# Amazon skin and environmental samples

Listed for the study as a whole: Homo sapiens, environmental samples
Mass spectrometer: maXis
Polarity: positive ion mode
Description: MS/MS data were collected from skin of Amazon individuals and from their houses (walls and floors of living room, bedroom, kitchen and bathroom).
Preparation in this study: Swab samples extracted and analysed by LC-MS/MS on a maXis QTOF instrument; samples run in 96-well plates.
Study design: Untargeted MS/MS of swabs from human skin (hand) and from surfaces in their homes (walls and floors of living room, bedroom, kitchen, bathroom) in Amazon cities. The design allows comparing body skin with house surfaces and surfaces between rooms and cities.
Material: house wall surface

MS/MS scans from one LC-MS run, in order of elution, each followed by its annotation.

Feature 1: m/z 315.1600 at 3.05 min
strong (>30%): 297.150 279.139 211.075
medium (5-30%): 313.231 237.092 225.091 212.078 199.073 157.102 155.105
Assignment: C19H23O4+; most likely C19H22O4 as [M+H]+. No structure assigned.
Annotated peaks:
157.102 C12H13+
211.075 C14H11O2+
225.091 C15H13O2+
237.092 C16H13O2+
279.139 C19H19O2+
297.150 C19H21O3+
Chance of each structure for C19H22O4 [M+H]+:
Oc1ccc2cc1Oc1ccc(cc1)CCC(O)CC(O)CC2: 0.32
Oc1ccc2cc1Oc1ccc(cc1)CCCCC(O)C(O)C2 (in silico): 0.04
Oc1ccc2cc1Oc1ccc(cc1)C(O)CCCC(O)CC2: 0.04
Oc1ccc2cc1Oc1ccc(cc1)C(O)CC(O)CCCC2: 0.03
something else: 0.57

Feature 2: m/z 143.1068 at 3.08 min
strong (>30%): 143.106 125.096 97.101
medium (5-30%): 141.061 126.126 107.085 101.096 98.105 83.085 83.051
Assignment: C8H15O2+; most likely C8H14O2 as [M+H]+. No structure assigned. Likely class: Lactones.
Annotated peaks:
83.085 C6H11+
97.101 C7H13+
101.096 C6H13O+
107.085 C8H11+
125.096 C8H13O+
143.106 C8H15O2+ precursor
Chance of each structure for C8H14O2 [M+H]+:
CCCC1CCCC(=O)O1: 0.38
gamma-Octanolactone, CCCCC1CCC(=O)O1: 0.12
something else: 0.50

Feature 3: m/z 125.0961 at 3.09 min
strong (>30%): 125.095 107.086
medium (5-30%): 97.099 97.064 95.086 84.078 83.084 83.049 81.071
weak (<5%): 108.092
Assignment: Composition C8H13O+; not identified further.
Annotated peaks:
81.071 C6H9+
83.049 C5H7O+
95.086 C7H11+
97.064 C6H9O+
107.086 C8H11+
125.095 C8H13O+ precursor

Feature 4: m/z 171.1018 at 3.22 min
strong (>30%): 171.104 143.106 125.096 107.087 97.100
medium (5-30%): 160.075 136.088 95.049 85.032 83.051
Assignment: Composition C9H15O3+; not identified further.
Annotated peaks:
95.049 C6H7O+
97.100 C7H13+
107.087 C8H11+
125.096 C8H13O+
136.088 C9H12O+•
143.106 C8H15O2+

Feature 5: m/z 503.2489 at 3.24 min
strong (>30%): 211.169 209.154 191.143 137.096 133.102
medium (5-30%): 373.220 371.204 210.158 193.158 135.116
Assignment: C24H39O11+; most likely C24H38O11 as [M+H]+. No structure assigned.
Annotated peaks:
133.102 C10H13+
135.116 C10H15+
137.096 C9H13O+
191.143 C13H19O+
193.158 C13H21O+
209.154 C13H21O2+
211.169 C13H23O2+
371.204 C19H31O7+
373.220 C19H33O7+

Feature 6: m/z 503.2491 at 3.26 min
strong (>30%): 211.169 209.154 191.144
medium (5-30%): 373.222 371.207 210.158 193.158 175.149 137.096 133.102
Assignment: C24H39O11+; most likely C24H38O11 as [M+H]+. No structure assigned. Likely class: Fatty Acyls.
Annotated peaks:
133.102 C10H13+
137.096 C9H13O+
191.144 C13H19O+
193.158 C13H21O+
209.154 C13H21O2+
211.169 C13H23O2+
371.207 C19H31O7+
373.222 C19H33O7+
Chance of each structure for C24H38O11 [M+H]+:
CC1=C(C=CC(C)OC2OC(COC3OCC(O)C(O)C3O)C(O)C(O)C2O)C(C)(C)CC(=O)C1: 0.24
CC1=CC(=O)CC(C)(C)C1C=CC(C)OC1OC(COC2OC(CO)C(O)C2O)C(O)C(O)C1O: 0.07
CC1=C(C=CC(C)OC2OC(CO)C(O)C(O)C2OC2OCC(O)(CO)C2O)C(C)(C)CC(=O)C1: 0.05
3-Oxo-alpha-ionol 9-[apiosyl-(1->6)-glucoside], CC1=CC(=O)CC(C)(C)C1C=CC(C)OC1OC(COC2OCC(O)(CO)C2O)C(O)C(O)C1O: 0.03
something else: 0.61

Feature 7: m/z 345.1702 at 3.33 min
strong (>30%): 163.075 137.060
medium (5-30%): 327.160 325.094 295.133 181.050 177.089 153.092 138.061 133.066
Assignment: Composition C20H25O5+; not identified further. Likely class: Dibenzylbutane lignans.
Annotated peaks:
133.066 C9H9O+
137.060 C8H9O2+
153.092 C9H13O2+
163.075 C10H11O2+
181.050 C9H9O4+
295.133 C19H19O3+
327.160 C20H23O4+

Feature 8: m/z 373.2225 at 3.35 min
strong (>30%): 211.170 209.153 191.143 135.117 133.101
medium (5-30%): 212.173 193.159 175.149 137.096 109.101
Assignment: C19H33O7+; most likely C19H32O7 as [M+H]+. No structure assigned.
Annotated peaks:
109.101 C8H13+
133.101 C10H13+
135.117 C10H15+
137.096 C9H13O+
175.149 C13H19+
191.143 C13H19O+
193.159 C13H21O+
209.153 C13H21O2+
211.170 C13H23O2+

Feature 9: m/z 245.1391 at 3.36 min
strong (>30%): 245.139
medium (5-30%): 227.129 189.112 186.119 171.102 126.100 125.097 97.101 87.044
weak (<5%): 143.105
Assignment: Composition C12H21O5+; not identified further.
Annotated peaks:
87.044 C4H7O2+
97.101 C7H13+
125.097 C8H13O+
171.102 C9H15O3+
189.112 C9H17O4+
227.129 C12H19O4+
245.139 C12H21O5+ precursor

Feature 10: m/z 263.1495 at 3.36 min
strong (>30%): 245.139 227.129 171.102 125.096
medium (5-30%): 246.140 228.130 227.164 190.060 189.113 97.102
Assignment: C12H23O6+; most likely C12H22O6 as [M+H]+. No structure assigned.
Annotated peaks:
97.102 C7H13+
125.096 C8H13O+
171.102 C9H15O3+
189.113 C9H17O4+
227.129 C12H19O4+
245.139 C12H21O5+

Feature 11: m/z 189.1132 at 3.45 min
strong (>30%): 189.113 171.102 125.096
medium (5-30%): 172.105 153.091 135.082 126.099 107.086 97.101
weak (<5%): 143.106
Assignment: C9H16O4, seen as [M+H]+. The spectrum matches Azelaic acid, O=C(O)CCCCCCCC(=O)O (MSI level 2). Class: Fatty Acyls.
Annotated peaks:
97.101 C7H13+
107.086 C8H11+
125.096 C8H13O+
143.106 C8H15O2+
153.091 C9H13O2+
171.102 C9H15O3+
189.113 C9H17O4+ precursor

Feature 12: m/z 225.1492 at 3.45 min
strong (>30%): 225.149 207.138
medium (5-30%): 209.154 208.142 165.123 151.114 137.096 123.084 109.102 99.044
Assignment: C13H21O3+; most likely C13H20O3 as [M+H]+. No structure assigned.
Annotated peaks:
99.044 C5H7O2+
109.102 C8H13+
137.096 C9H13O+
207.138 C13H19O2+
225.149 C13H21O3+ precursor

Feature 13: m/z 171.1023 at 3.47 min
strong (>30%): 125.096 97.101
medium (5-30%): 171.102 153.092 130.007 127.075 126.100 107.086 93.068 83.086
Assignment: Composition C9H15O3+; not identified further.
Annotated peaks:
83.086 C6H11+
97.101 C7H13+
107.086 C8H11+
125.096 C8H13O+
127.075 C7H11O2+
153.092 C9H13O2+
171.102 C9H15O3+ precursor

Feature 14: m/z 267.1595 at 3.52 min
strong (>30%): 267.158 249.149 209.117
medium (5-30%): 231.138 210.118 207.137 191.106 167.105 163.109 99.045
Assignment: Composition C15H23O4+; not identified further.
Annotated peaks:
191.106 C12H15O2+
207.137 C13H19O2+
209.117 C12H17O3+
231.138 C15H19O2+
249.149 C15H21O3+
267.158 C15H23O4+ precursor

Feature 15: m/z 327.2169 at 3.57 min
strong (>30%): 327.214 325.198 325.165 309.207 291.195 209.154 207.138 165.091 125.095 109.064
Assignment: C18H31O5+; most likely C18H30O5 as [M+H]+. No structure assigned.
Annotated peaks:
109.064 C7H9O+
165.091 C10H13O2+
207.138 C13H19O2+
209.154 C13H21O2+
291.195 C18H27O3+
309.207 C18H29O4+
327.214 C18H31O5+ precursor

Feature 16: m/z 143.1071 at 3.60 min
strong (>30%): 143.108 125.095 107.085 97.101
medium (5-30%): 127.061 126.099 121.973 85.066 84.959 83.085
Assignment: C8H15O2+; most likely C8H14O2 as [M+H]+. No structure assigned. Likely class: Lactones.
Annotated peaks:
83.085 C6H11+
85.066 C5H9O+
97.101 C7H13+
107.085 C8H11+
125.095 C8H13O+
143.108 C8H15O2+ precursor
Chance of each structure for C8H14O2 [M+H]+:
CCCC1CCCC(=O)O1: 0.20
gamma-Octanolactone, CCCCC1CCC(=O)O1: 0.12
something else: 0.68

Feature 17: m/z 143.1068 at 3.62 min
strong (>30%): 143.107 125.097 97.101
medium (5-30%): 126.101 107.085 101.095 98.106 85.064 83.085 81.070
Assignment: C8H15O2+; most likely C8H14O2 as [M+H]+. No structure assigned. Likely class: Lactones.
Annotated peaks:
81.070 C6H9+
83.085 C6H11+
97.101 C7H13+
107.085 C8H11+
125.097 C8H13O+
143.107 C8H15O2+ precursor
Chance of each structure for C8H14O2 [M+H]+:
CCCC1CCCC(=O)O1: 0.20
gamma-Octanolactone, CCCCC1CCC(=O)O1: 0.12
something else: 0.68

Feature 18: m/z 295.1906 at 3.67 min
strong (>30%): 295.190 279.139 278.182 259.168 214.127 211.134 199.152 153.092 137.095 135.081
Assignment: Composition C17H27O4+; not identified further.
Annotated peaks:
135.081 C9H11O+
137.095 C9H13O+
153.092 C9H13O2+
211.134 C12H19O3+
259.168 C17H23O2+
295.190 C17H27O4+ precursor

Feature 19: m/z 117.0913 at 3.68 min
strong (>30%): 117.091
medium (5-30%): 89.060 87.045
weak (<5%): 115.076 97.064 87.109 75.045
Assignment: C6H13O2+; most likely C6H12O2 as [M+H]+. No structure assigned.
Annotated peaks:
87.045 C4H7O2+
89.060 C4H9O2+
117.091 C6H13O2+ precursor
Chance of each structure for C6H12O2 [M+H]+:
hexanoate, CCCCCC(=O)O: 0.18
2-Methylvaleric Acid, CCCC(C)C(=O)O: 0.12
Butyl acetate, CCCCOC(C)=O: 0.08
Methyl (R)-2-methylbutanoate, CCC(C)C(=O)OC: 0.07
2-ethylbutyric acid, CCC(CC)C(=O)O: 0.07
something else: 0.48

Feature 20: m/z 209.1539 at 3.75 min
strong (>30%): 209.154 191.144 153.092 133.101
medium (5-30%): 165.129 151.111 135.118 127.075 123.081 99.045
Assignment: Composition C13H21O2+; not identified further.
Annotated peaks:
99.045 C5H7O2+
123.081 C8H11O+
127.075 C7H11O2+
133.101 C10H13+
151.111 C10H15O+
153.092 C9H13O2+
191.144 C13H19O+
209.154 C13H21O2+ precursor
